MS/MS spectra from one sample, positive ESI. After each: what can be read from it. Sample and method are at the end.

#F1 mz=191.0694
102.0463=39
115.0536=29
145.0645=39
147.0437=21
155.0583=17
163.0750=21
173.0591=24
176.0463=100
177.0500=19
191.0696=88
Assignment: C11H11O3+; most likely C11H10O3 as [M+H]+. No structure assigned. Confidence 0.97. RT = 9.0 min.
Annotated peaks: 102.0463 C8H6+•; 115.0536 C9H7+ loss of C2H4O3; 145.0645 C10H9O+ loss of CH2O2; 147.0437 C9H7O2+ loss of C2H4O; 163.0750 C10H11O2+ loss of CO; 173.0591 C11H9O2+ loss of H2O; 176.0463 C10H8O3+•; 191.0696 C11H11O3+ precursor

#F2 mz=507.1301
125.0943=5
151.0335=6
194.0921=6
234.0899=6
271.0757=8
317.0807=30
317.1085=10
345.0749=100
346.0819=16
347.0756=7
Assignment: No annotation. RT = 8.2 min

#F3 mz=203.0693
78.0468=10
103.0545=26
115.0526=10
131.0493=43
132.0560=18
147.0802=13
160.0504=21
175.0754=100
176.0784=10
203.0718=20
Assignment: Composition C12H11O3+; not identified further. Confidence 1.00. RT = 7.1 min.
Annotated peaks: 78.0468 C6H6+•; 103.0545 C8H7+ loss of C4H4O3; 131.0493 C9H7O+ loss of C3H4O2; 132.0560 C9H8O+•; 147.0802 C10H11O+ loss of C2O2; 175.0754 C11H11O2+ loss of CO; 203.0718 C12H11O3+ precursor

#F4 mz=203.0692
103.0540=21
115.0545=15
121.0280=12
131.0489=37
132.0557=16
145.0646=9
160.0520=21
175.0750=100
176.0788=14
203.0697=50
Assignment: Composition C12H11O3+; not identified further. Confidence 1.00. RT = 7.6 min.
Annotated peaks: 103.0540 C8H7+ loss of C4H4O3; 115.0545 C9H7+ loss of C3H4O3; 121.0280 C7H5O2+ loss of C5H6O; 131.0489 C9H7O+ loss of C3H4O2; 145.0646 C10H9O+ loss of C2H2O2; 160.0520 C10H8O2+•; 175.0750 C11H11O2+ loss of CO; 203.0697 C12H11O3+ precursor

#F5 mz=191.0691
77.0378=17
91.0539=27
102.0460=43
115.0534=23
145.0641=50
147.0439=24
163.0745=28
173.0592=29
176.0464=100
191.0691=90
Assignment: Composition C11H11O3+; not identified further. Confidence 1.00. RT = 9.1 min.
Annotated peaks: 77.0378 C6H5+ loss of C5H6O3; 91.0539 C7H7+ loss of C4H4O3; 102.0460 C8H6+•; 115.0534 C9H7+ loss of C2H4O3; 145.0641 C10H9O+ loss of CH2O2; 147.0439 C9H7O2+ loss of C2H4O; 163.0745 C10H11O2+ loss of CO; 173.0592 C11H9O2+ loss of H2O; 176.0464 C10H8O3+•; 191.0691 C11H11O3+ precursor

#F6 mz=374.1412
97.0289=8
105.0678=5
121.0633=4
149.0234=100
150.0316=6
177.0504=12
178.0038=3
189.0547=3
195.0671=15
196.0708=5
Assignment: C16H24NO9+; most likely C16H20O9 as [M+NH4]+. No structure assigned. Likely class: Organooxygen compounds. Confidence 0.98. RT = 7.2 min.
Annotated peaks: 97.0289 C5H5O2+; 149.0234 C8H5O3+; 195.0671 C13H9NO+•
Candidates for C16H20O9 [M+NH4]+, with the chance of each: CCOC(=O)c1ccccc1C(=O)OC1OC(CO)C(O)C(O)C1O (in silico) 0.17; other 0.83

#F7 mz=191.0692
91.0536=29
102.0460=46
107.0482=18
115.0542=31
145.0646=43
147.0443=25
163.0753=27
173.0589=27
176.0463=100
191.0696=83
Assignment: Composition C11H11O3+; not identified further. Confidence 1.00. RT = 9.1 min.
Annotated peaks: 91.0536 C7H7+ loss of C4H4O3; 102.0460 C8H6+•; 107.0482 C7H7O+ loss of C4H4O2; 115.0542 C9H7+ loss of C2H4O3; 145.0646 C10H9O+ loss of CH2O2; 147.0443 C9H7O2+ loss of C2H4O; 163.0753 C10H11O2+ loss of CO; 173.0589 C11H9O2+ loss of H2O; 176.0463 C10H8O3+•; 191.0696 C11H11O3+ precursor

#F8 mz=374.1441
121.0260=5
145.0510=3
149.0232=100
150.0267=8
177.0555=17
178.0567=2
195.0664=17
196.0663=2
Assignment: No confident match or formula. RT = 7.2 min

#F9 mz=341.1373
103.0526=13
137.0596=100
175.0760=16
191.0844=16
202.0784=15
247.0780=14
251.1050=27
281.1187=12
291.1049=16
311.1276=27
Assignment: Composition C20H21O5+; not identified further. Confidence 0.98. RT = 7.6 min.
Annotated peaks: 137.0596 C8H9O2+; 175.0760 C11H11O2+ loss of C9H10O3; 191.0844 C15H11+ loss of C5H10O5; 202.0784 C16H10+•; 311.1276 C19H19O4+ loss of CH2O
Candidates for C20H22O6 [M+H-H2O]+, with the chance of each: Deoxypumilin, C=C1C(=O)OC2C3C(C)=CC(=O)C3=C(C)C(OC(=O)C(C)=CC)C(O)C12 0.15; other 0.85

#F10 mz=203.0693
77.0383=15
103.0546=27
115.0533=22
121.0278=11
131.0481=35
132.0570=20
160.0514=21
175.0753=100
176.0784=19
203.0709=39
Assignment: Composition C12H11O3+; not identified further. Confidence 1.00. RT = 7.5 min.
Annotated peaks: 77.0383 C6H5+ loss of C6H6O3; 103.0546 C8H7+ loss of C4H4O3; 115.0533 C9H7+ loss of C3H4O3; 121.0278 C7H5O2+ loss of C5H6O; 131.0481 C9H7O+ loss of C3H4O2; 132.0570 C9H8O+•; 160.0514 C10H8O2+•; 175.0753 C11H11O2+ loss of CO; 203.0709 C12H11O3+ precursor

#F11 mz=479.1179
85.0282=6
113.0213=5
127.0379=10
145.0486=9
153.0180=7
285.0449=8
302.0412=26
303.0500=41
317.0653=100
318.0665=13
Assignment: Level 3: C22H22O12 | [M+H]+ | Isorhamnetin-3-O-glucoside or isomer | COc1cc(-c2oc3cc(O)cc(O)c3c(=O)c2OC2OC(CO)C(O)C(O)C2O)ccc1O The isomer COc1c(-c2ccc(O)c(OC3OC(CO)C(O)C(O)C3O)c2)oc2cc(O)cc(O)c2c1=O fits about as well. Belongs to Flavonoids. RT = 7.9 min.
Annotated peaks: 85.0282 C4H5O2+; 127.0379 C6H7O3+; 145.0486 C6H9O4+; 153.0180 C7H5O4+; 285.0449 C8H13O11+ loss of C14H10O; 302.0412 C15H10O7+•; 303.0500 C15H11O7+ loss of C7H12O5; 317.0653 C16H13O7+ loss of C6H10O5

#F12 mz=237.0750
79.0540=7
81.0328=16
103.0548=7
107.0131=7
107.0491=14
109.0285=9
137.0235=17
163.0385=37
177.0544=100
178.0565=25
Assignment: C12H13O5+; most likely C12H12O5 as [M+H]+. No structure assigned. Confidence 0.96. RT = 8.8 min.
Annotated peaks: 79.0540 C6H7+ loss of C6H6O5; 81.0328 C5H5O+ loss of C7H8O4; 103.0548 C8H7+ loss of C4H6O5; 107.0491 C7H7O+ loss of C5H6O4; 109.0285 C6H5O2+ loss of C6H8O3; 137.0235 C7H5O3+ loss of C5H8O2; 163.0385 C9H7O3+ loss of C3H6O2; 177.0544 C10H9O3+ loss of C2H4O2

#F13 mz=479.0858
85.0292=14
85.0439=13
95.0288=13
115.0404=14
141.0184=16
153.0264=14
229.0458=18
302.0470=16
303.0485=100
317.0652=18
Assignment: No annotation. RT = 8.4 min

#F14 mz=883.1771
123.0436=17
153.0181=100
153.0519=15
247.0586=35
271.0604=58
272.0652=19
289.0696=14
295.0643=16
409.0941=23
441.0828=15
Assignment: Unknown. RT = 8.3 min

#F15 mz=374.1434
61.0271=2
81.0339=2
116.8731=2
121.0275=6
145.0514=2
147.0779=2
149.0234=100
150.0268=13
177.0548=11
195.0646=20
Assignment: C16H24NO9+; most likely C16H20O9 as [M+NH4]+. No structure assigned. Likely class: Organooxygen compounds. Confidence 0.98. RT = 7.2 min.
Annotated peaks: 121.0275 C7H5O2+; 149.0234 C8H5O3+; 177.0548 C10H9O3+ loss of C6H15NO6; 195.0646 C10H11O4+ loss of C6H13NO5
Candidates for C16H20O9 [M+NH4]+, with the chance of each: CCOC(=O)c1ccccc1C(=O)OC1OC(CO)C(O)C(O)C1O (in silico) 0.17; other 0.83

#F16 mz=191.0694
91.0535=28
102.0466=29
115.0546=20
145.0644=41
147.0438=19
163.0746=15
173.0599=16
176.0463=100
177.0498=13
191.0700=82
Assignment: Composition C11H11O3+; not identified further. Confidence 1.00. RT = 9.0 min.
Annotated peaks: 91.0535 C7H7+ loss of C4H4O3; 102.0466 C8H6+•; 115.0546 C9H7+ loss of C2H4O3; 145.0644 C10H9O+ loss of CH2O2; 147.0438 C9H7O2+ loss of C2H4O; 163.0746 C10H11O2+ loss of CO; 173.0599 C11H9O2+ loss of H2O; 176.0463 C10H8O3+•; 191.0700 C11H11O3+ precursor

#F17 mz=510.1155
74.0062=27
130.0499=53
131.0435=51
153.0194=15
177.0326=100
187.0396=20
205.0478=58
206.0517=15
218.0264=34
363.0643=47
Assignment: Unassigned. RT = 7.5 min

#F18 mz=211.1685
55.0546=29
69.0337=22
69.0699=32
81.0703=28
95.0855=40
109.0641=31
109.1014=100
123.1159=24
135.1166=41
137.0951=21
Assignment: Composition C13H23O2+; not identified further. Confidence 1.00. RT = 8.1 min.
Annotated peaks: 55.0546 C4H7+ loss of C9H16O2; 69.0337 C4H5O+ loss of C9H18O; 69.0699 C5H9+ loss of C8H14O2; 81.0703 C6H9+ loss of C7H14O2; 95.0855 C7H11+ loss of C6H12O2; 109.0641 C7H9O+ loss of C6H14O; 109.1014 C8H13+ loss of C5H10O2; 123.1159 C9H15+ loss of C4H8O2; 135.1166 C10H15+ loss of C3H8O2; 137.0951 C9H13O+ loss of C4H10O

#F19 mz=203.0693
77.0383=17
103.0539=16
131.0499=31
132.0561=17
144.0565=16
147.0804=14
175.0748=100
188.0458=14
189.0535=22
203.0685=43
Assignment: Composition C12H11O3+; not identified further. Confidence 1.00. RT = 7.5 min.
Annotated peaks: 77.0383 C6H5+ loss of C6H6O3; 103.0539 C8H7+ loss of C4H4O3; 131.0499 C9H7O+ loss of C3H4O2; 132.0561 C9H8O+•; 144.0565 C10H8O+•; 147.0804 C10H11O+ loss of C2O2; 175.0748 C11H11O2+ loss of CO; 188.0458 C11H8O3+•; 189.0535 C11H9O3+ loss of CH2; 203.0685 C12H11O3+ precursor

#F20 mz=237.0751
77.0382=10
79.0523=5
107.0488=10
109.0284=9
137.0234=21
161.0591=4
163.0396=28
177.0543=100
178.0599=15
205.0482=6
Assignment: C12H13O5+; most likely C12H12O5 as [M+H]+. No structure assigned. Confidence 0.96. RT = 8.8 min.
Annotated peaks: 77.0382 C6H5+ loss of C6H8O5; 107.0488 C7H7O+ loss of C5H6O4; 109.0284 C6H5O2+ loss of C6H8O3; 137.0234 C7H5O3+ loss of C5H8O2; 161.0591 C10H9O2+ loss of C2H4O3; 163.0396 C9H7O3+ loss of C3H6O2; 177.0543 C10H9O3+ loss of C2H4O2

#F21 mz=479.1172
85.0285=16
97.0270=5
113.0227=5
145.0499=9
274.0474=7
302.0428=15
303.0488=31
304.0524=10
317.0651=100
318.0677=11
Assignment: [M+H]+ of C22H22O12. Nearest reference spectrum Isorhamnetin-3-O-glucoside, COc1cc(-c2oc3cc(O)cc(O)c3c(=O)c2OC2OC(CO)C(O)C(O)C2O)ccc1O; the fit is partial, so an isomer is as likely. Compound class: Phenylpropanoids and polyketides > Flavonoids. RT = 7.9 min.
Annotated peaks: 85.0285 C4H5O2+; 145.0499 C6H9O4+; 302.0428 C15H10O7+•; 303.0488 C15H11O7+ loss of C7H12O5; 317.0651 C16H13O7+ loss of C6H10O5

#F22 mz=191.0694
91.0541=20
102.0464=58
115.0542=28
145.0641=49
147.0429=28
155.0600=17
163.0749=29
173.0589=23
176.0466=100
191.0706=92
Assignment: Composition C11H11O3+; not identified further. Confidence 1.00. RT = 9.0 min.
Annotated peaks: 91.0541 C7H7+ loss of C4H4O3; 102.0464 C8H6+•; 115.0542 C9H7+ loss of C2H4O3; 145.0641 C10H9O+ loss of CH2O2; 147.0429 C9H7O2+ loss of C2H4O; 163.0749 C10H11O2+ loss of CO; 173.0589 C11H9O2+ loss of H2O; 176.0466 C10H8O3+•; 191.0706 C11H11O3+ precursor

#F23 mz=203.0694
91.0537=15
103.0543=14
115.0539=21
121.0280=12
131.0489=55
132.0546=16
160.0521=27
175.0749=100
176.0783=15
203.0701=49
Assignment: Composition C12H11O3+; not identified further. Confidence 1.00. RT = 7.6 min.
Annotated peaks: 91.0537 C7H7+ loss of C5H4O3; 103.0543 C8H7+ loss of C4H4O3; 115.0539 C9H7+ loss of C3H4O3; 121.0280 C7H5O2+ loss of C5H6O; 131.0489 C9H7O+ loss of C3H4O2; 160.0521 C10H8O2+•; 175.0749 C11H11O2+ loss of CO; 203.0701 C12H11O3+ precursor

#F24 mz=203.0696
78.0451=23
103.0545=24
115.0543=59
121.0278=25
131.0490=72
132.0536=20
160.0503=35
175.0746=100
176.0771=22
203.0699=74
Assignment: Composition C12H11O3+; not identified further. Confidence 1.00. RT = 7.2 min.
Annotated peaks: 103.0545 C8H7+ loss of C4H4O3; 115.0543 C9H7+ loss of C3H4O3; 121.0278 C7H5O2+ loss of C5H6O; 131.0490 C9H7O+ loss of C3H4O2; 175.0746 C11H11O2+ loss of CO; 203.0699 C12H11O3+ precursor

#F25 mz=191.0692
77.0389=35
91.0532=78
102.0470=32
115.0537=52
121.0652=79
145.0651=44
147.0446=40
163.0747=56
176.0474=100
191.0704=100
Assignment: C11H11O3+; most likely C11H10O3 as [M+H]+. No structure assigned. Confidence 0.92. RT = 7.3 min.
Annotated peaks: 77.0389 C6H5+ loss of C5H6O3; 91.0532 C7H7+ loss of C4H4O3; 102.0470 C8H6+•; 115.0537 C9H7+ loss of C2H4O3; 121.0652 C8H9O+ loss of C3H2O2; 145.0651 C10H9O+ loss of CH2O2; 147.0446 C9H7O2+ loss of C2H4O; 163.0747 C10H11O2+ loss of CO; 176.0474 C10H8O3+•; 191.0704 C11H11O3+ precursor

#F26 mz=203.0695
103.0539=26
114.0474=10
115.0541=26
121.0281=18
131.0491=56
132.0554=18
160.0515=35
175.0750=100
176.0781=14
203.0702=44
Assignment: Composition C12H11O3+; not identified further. Confidence 1.00. RT = 7.5 min.
Annotated peaks: 103.0539 C8H7+ loss of C4H4O3; 115.0541 C9H7+ loss of C3H4O3; 121.0281 C7H5O2+ loss of C5H6O; 131.0491 C9H7O+ loss of C3H4O2; 160.0515 C10H8O2+•; 175.0750 C11H11O2+ loss of CO; 203.0702 C12H11O3+ precursor

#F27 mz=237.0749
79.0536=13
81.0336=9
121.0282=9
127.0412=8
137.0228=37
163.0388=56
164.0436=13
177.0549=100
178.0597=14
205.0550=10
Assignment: C12H13O5+; most likely C12H12O5 as [M+H]+. No structure assigned. Confidence 0.95. RT = 8.7 min.
Annotated peaks: 79.0536 C6H7+ loss of C6H6O5; 81.0336 C5H5O+ loss of C7H8O4; 121.0282 C7H5O2+ loss of C5H8O3; 137.0228 C7H5O3+ loss of C5H8O2; 163.0388 C9H7O3+ loss of C3H6O2; 177.0549 C10H9O3+ loss of C2H4O2

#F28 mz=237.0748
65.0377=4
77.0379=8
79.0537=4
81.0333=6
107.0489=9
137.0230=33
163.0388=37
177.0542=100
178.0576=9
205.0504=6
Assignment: C12H13O5+; most likely C12H12O5 as [M+H]+. No structure assigned. Confidence 0.98. RT = 8.8 min.
Annotated peaks: 65.0377 C5H5+ loss of C7H8O5; 77.0379 C6H5+ loss of C6H8O5; 79.0537 C6H7+ loss of C6H6O5; 81.0333 C5H5O+ loss of C7H8O4; 107.0489 C7H7O+ loss of C5H6O4; 137.0230 C7H5O3+ loss of C5H8O2; 163.0388 C9H7O3+ loss of C3H6O2; 177.0542 C10H9O3+ loss of C2H4O2

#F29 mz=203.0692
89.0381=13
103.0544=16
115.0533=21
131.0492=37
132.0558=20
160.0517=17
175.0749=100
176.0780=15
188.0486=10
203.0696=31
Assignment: Composition C12H11O3+; not identified further. Confidence 1.00. RT = 7.5 min.
Annotated peaks: 89.0381 C7H5+ loss of C5H6O3; 103.0544 C8H7+ loss of C4H4O3; 115.0533 C9H7+ loss of C3H4O3; 131.0492 C9H7O+ loss of C3H4O2; 132.0558 C9H8O+•; 160.0517 C10H8O2+•; 175.0749 C11H11O2+ loss of CO; 203.0696 C12H11O3+ precursor

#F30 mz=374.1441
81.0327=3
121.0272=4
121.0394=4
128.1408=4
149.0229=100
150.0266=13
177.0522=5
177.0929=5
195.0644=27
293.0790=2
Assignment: C16H24NO9+; most likely C16H20O9 as [M+NH4]+. No structure assigned. Likely class: Organooxygen compounds. Confidence 0.99. RT = 7.2 min.
Annotated peaks: 149.0229 C8H5O3+; 195.0644 C10H11O4+ loss of C6H13NO5
Candidates for C16H20O9 [M+NH4]+, with the chance of each: CCOC(=O)c1ccccc1C(=O)OC1OC(CO)C(O)C(O)C1O (in silico) 0.17; other 0.83

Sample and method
Mass spectrometer: Bruker Daltonics maXis series
Preparation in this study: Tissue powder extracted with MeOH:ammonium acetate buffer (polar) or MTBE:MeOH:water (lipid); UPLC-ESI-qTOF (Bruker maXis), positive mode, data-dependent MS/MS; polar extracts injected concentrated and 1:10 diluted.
Run details: run type: pooled QC; method: concentrated injection, positive mode
Study: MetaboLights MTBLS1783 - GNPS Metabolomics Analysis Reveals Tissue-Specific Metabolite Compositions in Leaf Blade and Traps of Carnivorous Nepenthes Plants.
Tags: GNPS Metabolomics MetaboLights
